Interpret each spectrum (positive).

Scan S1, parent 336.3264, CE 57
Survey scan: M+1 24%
{"moz": [55.0546, 57.0702, 67.0547, 69.0701, 83.0856, 89.9661, 97.1009, 217.2057, 225.8001, 321.3126], "intensity": [879, 669, 397, 999, 367, 263, 308, 727, 262, 543], "label": ["C4H7+", "C4H9+", "C5H7+", "C5H9+", "C6H11+", "", "C7H13+", "", "", ""]}
Call: Ion formula C22H42NO+; adduct and structure open. Observed at 63 s.

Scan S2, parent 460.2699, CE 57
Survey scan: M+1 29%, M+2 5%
{"moz": [69.0336, 91.0544, 107.0857, 119.0857, 135.0806, 281.1388, 415.2112], "intensity": [51, 113, 140, 999, 192, 51, 104], "label": ["C4H5O+", "C7H7+", "C8H11+", "C9H11+", "C9H11O+", "C15H21O5+", "C24H31O6+"]}
Call: The ion is best explained as C26H38NO6+. Observed at 63 s.

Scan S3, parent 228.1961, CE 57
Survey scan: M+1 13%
{"moz": [55.0545, 67.0544, 69.0701, 81.0700, 83.0857, 95.0857, 97.1013, 109.1014, 175.1483, 193.1590], "intensity": [620, 808, 222, 687, 330, 999, 201, 457, 488, 326], "label": ["C4H7+", "C5H7+", "C5H9+", "C6H9+", "C6H11+", "C7H11+", "C7H13+", "C8H13+", "C13H19+", "C13H21O+"]}
Call: Ion formula C13H26NO2+; adduct and structure open. Observed at 64 s.

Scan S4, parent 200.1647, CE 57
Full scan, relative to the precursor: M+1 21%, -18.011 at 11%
{"moz": [67.0545, 69.0700, 81.0701, 85.0649, 95.0492, 95.0856, 147.1169, 154.1592, 165.1277, 200.1651], "intensity": [547, 408, 999, 340, 301, 784, 409, 424, 297, 626], "label": ["C5H7+", "C5H9+", "C6H9+", "C5H9O+", "C6H7O+", "C7H11+", "C11H15+", "C10H20N+", "C11H17O+", "precursor"]}
Call: Ion formula C11H22NO2+; adduct and structure open. Observed at 67 s.

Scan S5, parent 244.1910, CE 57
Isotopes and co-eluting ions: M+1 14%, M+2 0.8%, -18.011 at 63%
{"moz": [55.0546, 67.0544, 69.0701, 79.0544, 81.0701, 83.0857, 93.0701, 95.0857, 180.1750, 226.1805], "intensity": [137, 50, 73, 48, 88, 89, 46, 62, 81, 999], "label": ["C4H7+", "C5H7+", "C5H9+", "C6H7+", "C6H9+", "C6H11+", "C7H9+", "C7H11+", "C12H22N+", "C13H24NO2+"]}
Call: Likely formula C13H25NO3 ([M+H]+, ion C13H26NO3+). Class: Fatty Acyls. Observed at 67 s.
Possible structures for C13H25NO3 [M+H]+ (probability): 13-amino-13-oxotridecanoic acid, NC(=O)CCCCCCCCCCCC(=O)O (in silico) (0.21) | not listed (0.79)

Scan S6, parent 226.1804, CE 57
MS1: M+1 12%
{"moz": [55.0545, 67.0545, 69.0701, 81.0700, 83.0857, 93.0700, 95.0856, 163.1485, 180.1749, 226.1804], "intensity": [328, 123, 174, 218, 227, 109, 169, 165, 340, 999], "label": ["C4H7+", "C5H7+", "C5H9+", "C6H9+", "C6H11+", "C7H9+", "C7H11+", "C12H19+", "C12H22N+", "precursor"]}
Call: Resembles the [M+H-H2O]+ spectrum of FA 13:1;O2 (m/z 227.1642); the precursor differs by +HN -O. 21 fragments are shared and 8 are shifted. Ion formula C13H24NO2+. Reads as O replaced by NH (such as acid to amide). The formula is firmer than the structure. Co-elutes with S5, which gives this ion as a fragment: possibly formed in the source. Observed at 67 s.

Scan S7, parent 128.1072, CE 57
{"moz": [55.0546, 55.9346, 59.9305, 70.0653, 82.0653, 83.0857, 86.0602, 100.0759, 104.9522, 128.1073], "intensity": [471, 133, 290, 240, 999, 121, 116, 343, 178, 254], "label": ["C4H7+", "", "", "C4H8N+", "C5H8N+", "C6H11+", "C4H8NO+", "C5H10NO+", "", "precursor"]}
Call: Ion formula C7H14NO+; adduct and structure open. Observed at 67 s.

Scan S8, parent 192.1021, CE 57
{"moz": [67.0542, 79.0543, 80.0497, 91.0545, 96.0444, 105.0701, 108.0448, 120.0805, 122.0598, 146.0968], "intensity": [295, 272, 192, 397, 333, 287, 362, 241, 186, 999], "label": ["C5H7+", "C6H7+", "C5H6N+", "C7H7+", "C5H6NO+", "C8H9+", "C6H6NO+", "C8H10N+", "C7H8NO+", "C10H12N+"]}
Call: Ion formula C11H14NO2+; adduct and structure open. Observed at 69 s.

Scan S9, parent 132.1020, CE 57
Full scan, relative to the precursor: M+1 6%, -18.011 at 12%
{"moz": [69.0699, 86.0966, 90.9034], "intensity": [42, 999, 172], "label": ["C5H9+", "C5H12N+", ""]}
Call: Likely formula C6H13NO2 ([M+H]+, ion C6H14NO2+). Class: Carboxylic acids and derivatives. Observed at 70 s.
Possible structures for C6H13NO2 [M+H]+ (probability): Leucine, CC(C)CC(N)C(=O)O (0.36) | Norleucine, CCCCC(N)C(=O)O (0.11) | not listed (0.53)

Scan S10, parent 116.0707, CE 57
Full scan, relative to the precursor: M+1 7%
{"moz": [70.0653, 116.0708], "intensity": [999, 130], "label": ["C4H8N+", "precursor"]}
Call: Ion formula C5H10NO2+; adduct and structure open. Class: Carboxylic acids and derivatives. May be an in-source fragment. Observed at 74 s.

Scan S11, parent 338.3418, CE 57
{"moz": [55.0545, 57.0703, 59.9311, 69.0702, 72.0792, 83.0856, 111.1164, 116.1329, 321.3156, 338.3407], "intensity": [204, 300, 149, 296, 170, 370, 165, 172, 375, 999], "label": ["C4H7+", "C4H9+", "", "C5H9+", "", "C6H11+", "C8H15+", "", "C22H41O+", "precursor"]}
Call: Ion formula C22H44NO+; adduct and structure open. Observed at 79 s.

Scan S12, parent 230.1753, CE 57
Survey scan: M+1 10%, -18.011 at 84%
{"moz": [55.0546, 67.0544, 69.0701, 81.0700, 83.0857, 93.0699, 149.1327, 166.1592, 184.1699, 212.1648], "intensity": [155, 77, 161, 107, 110, 84, 94, 101, 59, 999], "label": ["C4H7+", "C5H7+", "C5H9+", "C6H9+", "C6H11+", "C7H9+", "", "", "", "C12H22NO2+"]}
Call: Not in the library, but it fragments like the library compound (CCCC(C)CC(CN)CC(=O)O) offset by +42.0106 = +C2H2O. 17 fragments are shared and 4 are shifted. That gives C12H23NO3 ([M+H]+). The scaffold is a hypothesis. Observed at 83 s.

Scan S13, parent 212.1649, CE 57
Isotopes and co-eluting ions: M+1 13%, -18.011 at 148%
{"moz": [53.0390, 55.0545, 69.0701, 81.0700, 83.0857, 95.0493, 141.0007, 149.1328, 166.1593, 212.1648], "intensity": [232, 284, 301, 187, 248, 295, 311, 299, 350, 999], "label": ["C4H5+", "C4H7+", "C5H9+", "C6H9+", "C6H11+", "C6H7O+", "", "C11H17+", "C11H20N+", "precursor"]}
Call: Ion formula C12H22NO2+; adduct and structure open. Class: Fatty Acyls. Another ion of the same compound would help confirm this. Possibly an in-source product of S12. Observed at 83 s.

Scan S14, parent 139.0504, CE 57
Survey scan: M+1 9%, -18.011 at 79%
{"moz": [54.9473, 57.9351, 66.0341, 70.9420, 88.9524, 93.0448, 111.9681, 116.9720, 121.0398, 139.0506], "intensity": [74, 154, 71, 73, 51, 315, 64, 177, 999, 87], "label": ["", "", "C4H4N+", "", "", "C5H5N2+", "", "", "C6H5N2O+", "precursor"]}
Call: Likely formula C6H6N2O2 ([M+H]+, ion C6H7N2O2+). Observed at 106 s.
Possible structures for C6H6N2O2 [M+H]+ (probability): Urocanic acid, O=C(O)C=Cc1cnc[nH]1 (0.19) | 2-methanimidoyl-1H-pyrrole-3-carboxylic acid, N=Cc1[nH]ccc1C(=O)O (0.04) | 2-aminonicotinic acid, Nc1ncccc1C(=O)O (0.03) | not listed (0.74)

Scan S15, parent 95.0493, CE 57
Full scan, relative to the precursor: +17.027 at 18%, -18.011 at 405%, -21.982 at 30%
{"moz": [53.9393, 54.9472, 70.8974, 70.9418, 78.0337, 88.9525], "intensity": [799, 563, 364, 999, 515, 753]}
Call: No annotation. Observed at 114 s.

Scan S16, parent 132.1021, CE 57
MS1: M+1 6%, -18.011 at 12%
{"moz": [69.0699, 86.0965, 90.9033], "intensity": [52, 999, 146], "label": ["C5H9+", "C5H12N+", ""]}
Call: Likely formula C6H13NO2 ([M+H]+, ion C6H14NO2+). Class: Carboxylic acids and derivatives. Observed at 124 s.
Possible structures for C6H13NO2 [M+H]+ (probability): Leucine, CC(C)CC(N)C(=O)O (0.36) | Norleucine, CCCCC(N)C(=O)O (0.12) | Isoleucine, CCC(C)C(N)C(=O)O (0.04) | not listed (0.48)

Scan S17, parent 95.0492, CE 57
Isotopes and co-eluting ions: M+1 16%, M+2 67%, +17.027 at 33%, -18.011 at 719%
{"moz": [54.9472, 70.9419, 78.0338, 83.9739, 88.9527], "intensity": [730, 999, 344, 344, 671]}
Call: Unassigned. Observed at 124 s.

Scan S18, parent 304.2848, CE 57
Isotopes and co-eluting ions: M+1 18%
{"moz": [56.0498, 57.0702, 58.0654, 71.0856, 74.0601, 88.0758, 118.0863, 122.0814, 256.2639, 304.2848], "intensity": [119, 99, 54, 40, 82, 254, 49, 63, 200, 999], "label": ["C3H6N+", "C4H9+", "C3H8N+", "C5H11+", "C3H8NO+", "C4H10NO+", "C5H12NO2+", "C4H12NO3+", "C16H34NO+", "precursor"]}
Call: Ion formula C17H38NO3+; adduct and structure open. Class: Organonitrogen compounds. Observed at 125 s.

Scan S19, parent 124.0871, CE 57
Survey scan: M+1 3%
{"moz": [52.0508, 58.9703, 66.0340, 83.0606, 84.0445, 87.9649, 96.0445, 107.0606, 124.0871], "intensity": [12, 12, 15, 216, 26, 14, 26, 36, 999], "label": ["", "", "C4H4N+", "C4H7N2+", "", "", "", "C6H7N2+", "precursor"]}
Call: Ion formula C6H10N3+; adduct and structure open. Observed at 133 s.

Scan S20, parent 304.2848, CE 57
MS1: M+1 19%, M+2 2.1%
{"moz": [56.0498, 57.0702, 58.0655, 71.0856, 74.0602, 88.0759, 118.0865, 122.0813, 256.2639, 304.2851], "intensity": [101, 58, 43, 31, 68, 281, 44, 28, 220, 999], "label": ["C3H6N+", "C4H9+", "C3H8N+", "C5H11+", "C3H8NO+", "C4H10NO+", "C5H12NO2+", "C4H12NO3+", "C16H34NO+", "precursor"]}
Call: Ion formula C17H38NO3+; adduct and structure open. Class: Organonitrogen compounds. Observed at 147 s.

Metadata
Source given for the study: Eggerthella lenta
MS platform: Thermo Q Exactive HF hybrid Orbitrap
Run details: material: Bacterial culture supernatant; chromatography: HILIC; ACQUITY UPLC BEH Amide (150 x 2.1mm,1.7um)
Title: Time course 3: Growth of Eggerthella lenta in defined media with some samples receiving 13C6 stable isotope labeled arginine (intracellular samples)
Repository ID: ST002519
